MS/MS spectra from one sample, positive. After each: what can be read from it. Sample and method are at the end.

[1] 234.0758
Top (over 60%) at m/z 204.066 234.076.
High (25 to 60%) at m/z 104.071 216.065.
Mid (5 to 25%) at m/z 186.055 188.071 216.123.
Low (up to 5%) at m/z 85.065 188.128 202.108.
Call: Ion formula C12H12NO4+; adduct and structure open. RT 5.1 min.
Peaks: 186.055 C11H8NO2+; 188.071 C11H10NO2+; 204.066 C11H10NO3+; 216.065 C12H10NO3+; 234.076 C12H12NO4+ (precursor)

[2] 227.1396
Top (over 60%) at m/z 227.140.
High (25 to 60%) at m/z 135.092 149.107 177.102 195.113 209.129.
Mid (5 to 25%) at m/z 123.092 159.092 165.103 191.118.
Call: C11H19N2O3+; most likely C11H18N2O3 as [M+H]+. No structure assigned. RT 5.1 min.
Peaks: 123.092 C7H11N2+; 135.092 C8H11N2+; 149.107 C9H13N2+; 159.092 C10H11N2+; 165.103 C9H13N2O+; 177.102 C10H13N2O+; 191.118 C11H15N2O+; 195.113 C10H15N2O2+; 209.129 C11H17N2O2+; 227.140 C11H19N2O3+ (precursor)

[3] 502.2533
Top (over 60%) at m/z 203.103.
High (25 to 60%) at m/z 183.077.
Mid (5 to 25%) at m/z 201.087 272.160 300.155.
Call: C21H36N5O9+; most likely C21H35N5O9 as [M+H]+. No structure assigned. RT 5.1 min.
Peaks: 183.077 C8H11N2O3+; 201.087 C8H13N2O4+; 203.103 C8H15N2O4+; 272.160 C12H22N3O4+; 300.155 C13H22N3O5+

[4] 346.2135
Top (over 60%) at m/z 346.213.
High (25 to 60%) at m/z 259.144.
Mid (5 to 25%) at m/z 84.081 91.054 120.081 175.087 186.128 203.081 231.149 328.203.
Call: C19H28N3O3+; most likely C19H27N3O3 as [M+H]+. No structure assigned. RT 5.1 min.
Peaks: 84.081 C5H10N+; 91.054 C7H7+; 120.081 C8H10N+; 175.087 C10H11N2O+; 186.128 C13H16N+; 203.081 C11H11N2O2+; 231.149 C14H19N2O+; 259.144 C15H19N2O2+; 328.203 C19H26N3O2+; 346.213 C19H28N3O3+ (precursor)

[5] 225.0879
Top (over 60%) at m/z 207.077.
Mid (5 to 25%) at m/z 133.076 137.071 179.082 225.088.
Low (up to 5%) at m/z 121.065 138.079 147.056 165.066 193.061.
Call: C10H13N2O4+; most likely C10H12N2O4 as [M+H]+. No structure assigned. RT 5.1 min.
Peaks: 133.076 C8H9N2+; 137.071 C7H9N2O+; 165.066 C8H9N2O2+; 179.082 C9H11N2O2+; 207.077 C10H11N2O3+; 225.088 C10H13N2O4+ (precursor)
Structure candidates for C10H12N2O4 [M+H]+, most likely first: 3-[5-(2-carboxyethyl)pyrazin-2-yl]propanoic acid, O=C(O)CCc1cnc(CCC(=O)O)cn1: 28%; not listed: 72%

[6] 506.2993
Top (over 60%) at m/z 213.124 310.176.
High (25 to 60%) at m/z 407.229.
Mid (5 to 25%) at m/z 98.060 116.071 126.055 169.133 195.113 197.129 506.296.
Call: C25H40N5O6+; most likely C25H39N5O6 as [M+H]+. No structure assigned. Class: Polypeptides. RT 5.1 min.
Peaks: 98.060 C5H8NO+; 116.071 C5H10NO2+; 126.055 C6H8NO2+; 169.133 C9H17N2O+; 195.113 C10H15N2O2+; 197.129 C10H17N2O2+; 213.124 C10H17N2O3+; 310.176 C15H24N3O4+; 407.229 C20H31N4O5+; 506.296 C25H40N5O6+ (precursor)
Structure candidates for C25H39N5O6 [M+H]+, most likely first: CC(C)C(N)C(=O)N1CCCC1C(=O)N1CCCC1C(=O)N1CCCC1C(=O)N1CCCC1C(=O)O (in silico): 20%; not listed: 80%

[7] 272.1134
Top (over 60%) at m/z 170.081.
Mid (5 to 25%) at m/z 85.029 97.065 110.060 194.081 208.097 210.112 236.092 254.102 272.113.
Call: C12H18NO6+; most likely C12H17NO6 as [M+H]+. No structure assigned. RT 5.2 min.
Peaks: 85.029 C4H5O2+; 97.065 C6H9O+; 110.060 C6H8NO+; 170.081 C8H12NO3+; 194.081 C10H12NO3+; 208.097 C11H14NO3+; 210.112 C11H16NO3+; 236.092 C12H14NO4+; 254.102 C12H16NO5+; 272.113 C12H18NO6+ (precursor)

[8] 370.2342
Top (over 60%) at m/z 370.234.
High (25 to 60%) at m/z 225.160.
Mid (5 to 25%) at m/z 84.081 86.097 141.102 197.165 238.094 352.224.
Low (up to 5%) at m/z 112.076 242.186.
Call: Ion formula C18H32N3O5+; adduct and structure open. RT 5.2 min.
Peaks: 84.081 C5H10N+; 86.097 C5H12N+; 112.076 C6H10NO+; 141.102 C7H13N2O+; 197.165 C11H21N2O+; 225.160 C12H21N2O2+; 238.094 C11H14N2O4+•; 242.186 C12H24N3O2+; 352.224 C18H30N3O4+; 370.234 C18H32N3O5+ (precursor)

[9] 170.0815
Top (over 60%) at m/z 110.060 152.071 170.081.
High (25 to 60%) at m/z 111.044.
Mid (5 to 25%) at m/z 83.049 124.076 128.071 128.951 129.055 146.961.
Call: Ion formula C8H12NO3+; adduct and structure open. RT 5.2 min.
Peaks: 83.049 C5H7O+; 110.060 C6H8NO+; 111.044 C6H7O2+; 124.076 C7H10NO+; 128.071 C6H10NO2+; 129.055 C6H9O3+; 152.071 C8H10NO2+; 170.081 C8H12NO3+ (precursor)

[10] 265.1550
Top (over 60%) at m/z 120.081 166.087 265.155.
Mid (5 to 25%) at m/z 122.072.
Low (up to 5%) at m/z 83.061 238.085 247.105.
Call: C14H21N2O3+; most likely C14H20N2O3 as [M+H]+. No structure assigned. Class: Carboxylic acids and derivatives. RT 5.2 min.
Peaks: 120.081 C8H10N+; 122.072 C8H10O+•; 166.087 C9H12NO2+; 265.155 C14H21N2O3+ (precursor)
Structure candidates for C14H20N2O3 [M+H]+, most likely first: Valylphenylalanine, CC(C)C(N)C(=O)NC(Cc1ccccc1)C(=O)O: 30%; not listed: 70%

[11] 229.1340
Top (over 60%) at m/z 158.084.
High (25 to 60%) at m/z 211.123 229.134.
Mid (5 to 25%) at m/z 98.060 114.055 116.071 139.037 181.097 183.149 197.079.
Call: Ion formula C14H17N2O+; adduct and structure open. RT 5.2 min.
Peaks: 98.060 C5H8NO+; 158.084 C10H10N2+•; 211.123 C14H15N2+; 229.134 C14H17N2O+ (precursor)

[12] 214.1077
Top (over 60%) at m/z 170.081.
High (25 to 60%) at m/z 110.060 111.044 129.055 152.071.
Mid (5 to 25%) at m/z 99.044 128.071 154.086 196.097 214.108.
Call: Ion formula C10H16NO4+; adduct and structure open. RT 5.3 min.
Peaks: 99.044 C5H7O2+; 110.060 C6H8NO+; 111.044 C6H7O2+; 128.071 C6H10NO2+; 129.055 C6H9O3+; 152.071 C8H10NO2+; 154.086 C8H12NO2+; 170.081 C8H12NO3+; 196.097 C10H14NO3+; 214.108 C10H16NO4+ (precursor)

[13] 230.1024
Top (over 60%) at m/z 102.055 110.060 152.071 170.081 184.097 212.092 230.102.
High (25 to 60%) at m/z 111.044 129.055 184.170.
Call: Ion formula C10H16NO5+; adduct and structure open. RT 5.3 min.
Peaks: 102.055 C4H8NO2+; 110.060 C6H8NO+; 111.044 C6H7O2+; 129.055 C6H9O3+; 152.071 C8H10NO2+; 170.081 C8H12NO3+; 184.097 C9H14NO3+; 212.092 C10H14NO4+; 230.102 C10H16NO5+ (precursor)

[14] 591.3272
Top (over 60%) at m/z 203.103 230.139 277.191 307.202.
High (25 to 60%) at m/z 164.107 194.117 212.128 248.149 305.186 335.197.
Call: Unknown. RT 5.3 min.

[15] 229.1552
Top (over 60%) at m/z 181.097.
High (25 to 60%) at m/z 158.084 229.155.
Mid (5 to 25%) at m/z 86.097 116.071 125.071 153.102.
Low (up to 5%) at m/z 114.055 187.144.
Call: C11H21N2O3+; most likely C11H20N2O3 as [M+H]+. No structure assigned. Class: Carboxylic acids and derivatives. RT 5.3 min.
Peaks: 86.097 C5H12N+; 116.071 C5H10NO2+; 125.071 C6H9N2O+; 153.102 C8H13N2O+; 181.097 C9H13N2O2+; 229.155 C11H21N2O3+ (precursor)

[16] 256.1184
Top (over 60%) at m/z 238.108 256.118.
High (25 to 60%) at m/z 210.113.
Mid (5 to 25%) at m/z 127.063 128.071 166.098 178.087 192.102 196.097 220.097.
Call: C12H18NO5+; most likely C12H17NO5 as [M+H]+. No structure assigned. Class: Carboxylic acids and derivatives. RT 5.3 min.
Peaks: 128.071 C6H10NO2+; 166.098 C10H14O2+•; 178.087 C10H12NO2+; 192.102 C11H14NO2+; 196.097 C10H14NO3+; 210.113 C11H16NO3+; 220.097 C12H14NO3+; 238.108 C12H16NO4+; 256.118 C12H18NO5+ (precursor)

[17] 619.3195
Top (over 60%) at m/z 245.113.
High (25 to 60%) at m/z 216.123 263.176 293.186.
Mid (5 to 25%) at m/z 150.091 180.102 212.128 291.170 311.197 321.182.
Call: No confident match or formula. RT 5.3 min.

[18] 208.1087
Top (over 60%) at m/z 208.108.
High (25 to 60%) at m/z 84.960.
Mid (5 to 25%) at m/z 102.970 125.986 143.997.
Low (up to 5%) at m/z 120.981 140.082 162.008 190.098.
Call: Not annotated. RT 5.3 min.

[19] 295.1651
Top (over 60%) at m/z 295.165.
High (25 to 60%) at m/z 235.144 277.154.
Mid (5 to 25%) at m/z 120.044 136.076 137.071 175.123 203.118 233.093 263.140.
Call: C15H23N2O4+; most likely C15H22N2O4 as [M+H]+. No structure assigned. RT 5.3 min.
Peaks: 120.044 C7H6NO+; 136.076 C8H10NO+; 137.071 C7H9N2O+; 175.123 C11H15N2+; 203.118 C12H15N2O+; 233.093 C12H13N2O3+; 235.144 C13H19N2O2+; 263.140 C14H19N2O3+; 277.154 C15H21N2O3+; 295.165 C15H23N2O4+ (precursor)

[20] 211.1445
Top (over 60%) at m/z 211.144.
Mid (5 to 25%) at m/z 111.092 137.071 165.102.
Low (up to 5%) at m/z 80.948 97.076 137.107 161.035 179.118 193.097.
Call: C11H19N2O2+; most likely C11H18N2O2 as [M+H]+. No structure assigned. RT 5.3 min.
Peaks: 97.076 C5H9N2+; 111.092 C6H11N2+; 137.071 C7H9N2O+; 137.107 C8H13N2+; 165.102 C9H13N2O+; 179.118 C10H15N2O+; 211.144 C11H19N2O2+ (precursor)

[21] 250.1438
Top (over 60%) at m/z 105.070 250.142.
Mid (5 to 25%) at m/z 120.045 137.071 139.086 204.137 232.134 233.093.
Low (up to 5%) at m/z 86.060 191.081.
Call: Ion formula C14H20NO3+; adduct and structure open. RT 5.4 min.
Peaks: 86.060 C4H8NO+; 105.070 C8H9+; 120.045 C7H6NO+; 204.137 C13H18NO+; 232.134 C14H18NO2+; 250.142 C14H20NO3+ (precursor)

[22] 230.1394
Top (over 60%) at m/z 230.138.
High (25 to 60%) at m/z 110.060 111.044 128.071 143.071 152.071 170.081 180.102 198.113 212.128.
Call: Ion formula C11H20NO4+; adduct and structure open. RT 5.4 min.
Peaks: 110.060 C6H8NO+; 111.044 C6H7O2+; 128.071 C6H10NO2+; 143.071 C7H11O3+; 152.071 C8H10NO2+; 170.081 C8H12NO3+; 180.102 C10H14NO2+; 198.113 C10H16NO3+; 212.128 C11H18NO3+; 230.138 C11H20NO4+ (precursor)

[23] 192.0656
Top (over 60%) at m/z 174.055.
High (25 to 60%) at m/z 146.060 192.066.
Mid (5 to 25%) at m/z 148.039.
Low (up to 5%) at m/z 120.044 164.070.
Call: Ion formula C10H10NO3+; adduct and structure open. RT 5.4 min.
Peaks: 120.044 C7H6NO+; 146.060 C9H8NO+; 148.039 C8H6NO2+; 174.055 C10H8NO2+; 192.066 C10H10NO3+ (precursor)

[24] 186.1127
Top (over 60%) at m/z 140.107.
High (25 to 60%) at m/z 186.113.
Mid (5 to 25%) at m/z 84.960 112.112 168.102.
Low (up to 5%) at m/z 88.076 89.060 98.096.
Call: Ion formula C9H16NO3+; adduct and structure open. RT 5.4 min.
Peaks: 98.096 C6H12N+; 112.112 C7H14N+; 140.107 C8H14NO+; 168.102 C9H14NO2+; 186.113 C9H16NO3+ (precursor)

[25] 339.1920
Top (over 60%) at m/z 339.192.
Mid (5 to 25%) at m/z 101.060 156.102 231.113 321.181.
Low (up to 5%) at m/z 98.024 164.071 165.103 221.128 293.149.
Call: Ion formula probably C17H27N2O5+. RT 5.4 min.
Peaks: 98.024 C4H4NO2+; 101.060 C5H9O2+; 156.102 C8H14NO2+; 164.071 C9H10NO2+; 165.103 C9H13N2O+; 221.128 C12H17N2O2+; 293.149 C15H21N2O4+; 321.181 C17H25N2O4+; 339.192 C17H27N2O5+ (precursor)

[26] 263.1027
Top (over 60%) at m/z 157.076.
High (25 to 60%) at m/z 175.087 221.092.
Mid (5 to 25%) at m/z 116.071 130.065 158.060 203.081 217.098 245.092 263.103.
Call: C13H15N2O4+; most likely C13H14N2O4 as [M+H]+. No structure assigned. Class: Indoles and derivatives. RT 5.5 min.
Peaks: 116.071 C5H10NO2+; 130.065 C9H8N+; 157.076 C10H9N2+; 158.060 C10H8NO+; 175.087 C10H11N2O+; 203.081 C11H11N2O2+; 217.098 C12H13N2O2+; 221.092 C11H13N2O3+; 245.092 C13H13N2O3+; 263.103 C13H15N2O4+ (precursor)
Structure candidates for C13H14N2O4 [M+H]+, most likely first: CC(=O)N1C(C(=O)O)CC2(O)c3ccccc3NC12: 40%; 2-acetamido-3-(2-oxo-1,3-dihydroindol-3-yl)propanoic acid, CC(=O)NC(CC1C(=O)Nc2ccccc21)C(=O)O: 16%; not listed: 44%

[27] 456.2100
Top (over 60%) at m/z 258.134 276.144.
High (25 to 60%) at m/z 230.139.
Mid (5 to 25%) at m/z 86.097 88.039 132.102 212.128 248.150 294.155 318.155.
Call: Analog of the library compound (CC(C)CC(NC(C=O)C(O)C(O)C(O)CO)C(=O)O); mass difference +162.0528, +C6H10O5. Likely C18H33NO12, observed as [M+H]+. Treat the relationship as a lead only. RT 5.5 min.
Peaks: 86.097 C5H12N+; 132.102 C6H14NO2+; 212.128 C11H18NO3+; 230.139 C11H20NO4+; 248.150 C11H22NO5+; 258.134 C12H20NO5+; 276.144 C12H22NO6+; 294.155 C12H24NO7+

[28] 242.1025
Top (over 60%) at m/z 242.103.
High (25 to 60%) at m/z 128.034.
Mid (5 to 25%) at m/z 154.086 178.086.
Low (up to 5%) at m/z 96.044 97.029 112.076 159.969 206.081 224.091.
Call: C11H16NO5+; most likely C11H15NO5 as [M+H]+. No structure assigned. RT 5.5 min.
Peaks: 96.044 C5H6NO+; 97.029 C5H5O2+; 112.076 C6H10NO+; 128.034 C5H6NO3+; 154.086 C8H12NO2+; 178.086 C10H12NO2+; 206.081 C11H12NO3+; 224.091 C11H14NO4+; 242.103 C11H16NO5+ (precursor)

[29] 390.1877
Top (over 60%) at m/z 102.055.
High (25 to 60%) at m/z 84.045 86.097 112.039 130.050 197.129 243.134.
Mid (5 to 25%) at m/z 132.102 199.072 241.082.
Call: C16H28N3O8+; most likely C16H27N3O8 as [M+H]+. No structure assigned. RT 5.5 min.
Peaks: 84.045 C4H6NO+; 86.097 C5H12N+; 102.055 C4H8NO2+; 112.039 C5H6NO2+; 130.050 C5H8NO3+; 132.102 C6H14NO2+; 197.129 C10H17N2O2+; 199.072 C8H11N2O4+; 241.082 C10H13N2O5+; 243.134 C11H19N2O4+

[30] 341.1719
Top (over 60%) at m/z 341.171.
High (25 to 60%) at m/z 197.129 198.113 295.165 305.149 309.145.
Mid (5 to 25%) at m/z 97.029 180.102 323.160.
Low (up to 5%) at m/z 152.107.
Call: Ion formula C16H25N2O6+; adduct and structure open. RT 5.5 min.
Peaks: 97.029 C5H5O2+; 152.107 C9H14NO+; 180.102 C10H14NO2+; 197.129 C10H17N2O2+; 198.113 C10H16NO3+; 295.165 C15H23N2O4+; 305.149 C16H21N2O4+; 309.145 C15H21N2O5+; 323.160 C16H23N2O5+; 341.171 C16H25N2O6+ (precursor)
Structure candidates for C16H24N2O6 [M+H]+, most likely first: Miridesap, O=C(O)C1CCCN1C(=O)CCCCC(=O)N1CCCC1C(=O)O: 18%; not listed: 82%

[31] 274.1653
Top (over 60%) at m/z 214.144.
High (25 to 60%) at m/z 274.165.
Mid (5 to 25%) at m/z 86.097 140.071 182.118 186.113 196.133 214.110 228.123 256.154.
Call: C13H24NO5+; most likely C13H23NO5 as [M+H]+. No structure assigned. Class: Carboxylic acids and derivatives. RT 5.5 min.
Peaks: 86.097 C5H12N+; 140.071 C7H10NO2+; 182.118 C10H16NO2+; 186.113 C9H16NO3+; 196.133 C11H18NO2+; 214.144 C11H20NO3+; 228.123 C11H18NO4+; 256.154 C13H22NO4+; 274.165 C13H24NO5+ (precursor)

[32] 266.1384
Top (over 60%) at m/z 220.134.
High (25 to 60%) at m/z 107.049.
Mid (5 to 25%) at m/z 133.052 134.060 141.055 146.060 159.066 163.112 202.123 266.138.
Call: Ion formula C14H20NO4+; adduct and structure open. Class: Organooxygen compounds. RT 5.5 min.
Peaks: 107.049 C7H7O+; 134.060 C8H8NO+; 141.055 C7H9O3+; 146.060 C9H8NO+; 159.066 C7H11O4+; 163.112 C11H15O+; 202.123 C13H16NO+; 220.134 C13H18NO2+; 266.138 C14H20NO4+ (precursor)

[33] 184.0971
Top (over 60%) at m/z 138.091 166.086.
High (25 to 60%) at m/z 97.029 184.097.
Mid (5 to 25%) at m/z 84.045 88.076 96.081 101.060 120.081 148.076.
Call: C9H14NO3+; most likely C9H13NO3 as [M+H]+. No structure assigned. RT 5.5 min.
Peaks: 84.045 C4H6NO+; 88.076 C4H10NO+; 96.081 C6H10N+; 97.029 C5H5O2+; 101.060 C5H9O2+; 120.081 C8H10N+; 138.091 C8H12NO+; 148.076 C9H10NO+; 166.086 C9H12NO2+; 184.097 C9H14NO3+ (precursor)

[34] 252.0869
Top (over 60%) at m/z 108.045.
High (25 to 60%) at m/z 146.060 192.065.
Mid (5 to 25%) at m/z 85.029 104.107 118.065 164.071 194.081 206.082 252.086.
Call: C12H14NO5+; most likely C12H13NO5 as [M+H]+. No structure assigned. RT 5.5 min.
Peaks: 85.029 C4H5O2+; 108.045 C6H6NO+; 118.065 C8H8N+; 146.060 C9H8NO+; 164.071 C9H10NO2+; 192.065 C10H10NO3+; 194.081 C10H12NO3+; 206.082 C11H12NO3+; 252.086 C12H14NO5+ (precursor)

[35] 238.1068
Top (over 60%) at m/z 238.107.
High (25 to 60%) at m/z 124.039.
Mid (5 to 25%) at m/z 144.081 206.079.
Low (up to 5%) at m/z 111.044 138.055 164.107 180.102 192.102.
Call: C12H16NO4+; most likely C12H15NO4 as [M+H]+. No structure assigned. Class: Pyridines and derivatives. RT 5.6 min.
Peaks: 124.039 C6H6NO2+; 144.081 C10H10N+; 164.107 C10H14NO+; 180.102 C10H14NO2+; 192.102 C11H14NO2+; 238.107 C12H16NO4+ (precursor)

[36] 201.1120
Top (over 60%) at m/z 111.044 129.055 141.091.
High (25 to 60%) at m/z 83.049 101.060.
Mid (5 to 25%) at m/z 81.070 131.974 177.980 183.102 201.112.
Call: Ion formula C10H17O4+; adduct and structure open. RT 5.6 min.
Peaks: 81.070 C6H9+; 83.049 C5H7O+; 101.060 C5H9O2+; 111.044 C6H7O2+; 129.055 C6H9O3+; 141.091 C8H13O2+; 183.102 C10H15O3+; 201.112 C10H17O4+ (precursor)
Structure candidates for C10H16O4 [M+H]+, most likely first: 1,6-dioxacyclododecane-7,12-dione, O=C1CCCCC(=O)OCCCCO1: 24%; 2,2-dimethyl-1,4-dioxecane-5,10-dione, CC1(C)COC(=O)CCCCC(=O)O1: 5%; 3-methyl-1,5-dioxacycloundecane-6,11-dione, CC1COC(=O)CCCCC(=O)OC1: 4%; 2,3-dimethyl-1,4-dioxecane-5,10-dione, CC1OC(=O)CCCCC(=O)OC1C: 4%; not listed: 63%

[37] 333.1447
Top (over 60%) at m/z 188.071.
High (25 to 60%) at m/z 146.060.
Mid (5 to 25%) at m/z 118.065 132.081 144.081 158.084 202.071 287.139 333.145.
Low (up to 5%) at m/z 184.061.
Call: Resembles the [M+H]+ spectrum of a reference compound (O=C(O)CCCC(NC(Cc1c[nH]c2ccccc12)C(=O)O)C(=O)O, m/z 349.1394); the precursor differs by -O. Ion C17H21N2O5+, neutral C17H20N2O5. Likely change: one oxygen fewer (a deoxy form). RT 5.6 min.
Peaks: 118.065 C8H8N+; 132.081 C9H10N+; 144.081 C10H10N+; 146.060 C9H8NO+; 188.071 C11H10NO2+; 202.071 C8H12NO5+; 287.139 C16H19N2O3+; 333.145 C17H21N2O5+ (precursor)

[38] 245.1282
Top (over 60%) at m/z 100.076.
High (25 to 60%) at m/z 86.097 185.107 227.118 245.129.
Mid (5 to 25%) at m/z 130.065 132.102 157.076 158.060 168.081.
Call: Ion formula C14H17N2O2+; adduct and structure open. RT 5.6 min.
Peaks: 86.097 C5H12N+; 100.076 C5H10NO+; 130.065 C9H8N+; 157.076 C10H9N2+; 158.060 C10H8NO+; 168.081 C12H10N+; 185.107 C12H13N2+; 227.118 C14H15N2O+; 245.129 C14H17N2O2+ (precursor)

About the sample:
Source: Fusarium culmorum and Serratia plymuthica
Instrument: Q-Exactive
Preparation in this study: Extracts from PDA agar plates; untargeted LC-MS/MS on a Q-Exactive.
Medium: PDA agar
Treatment: co-culture interaction zone
Study: Fusarium - Serratia Interaction
Accession: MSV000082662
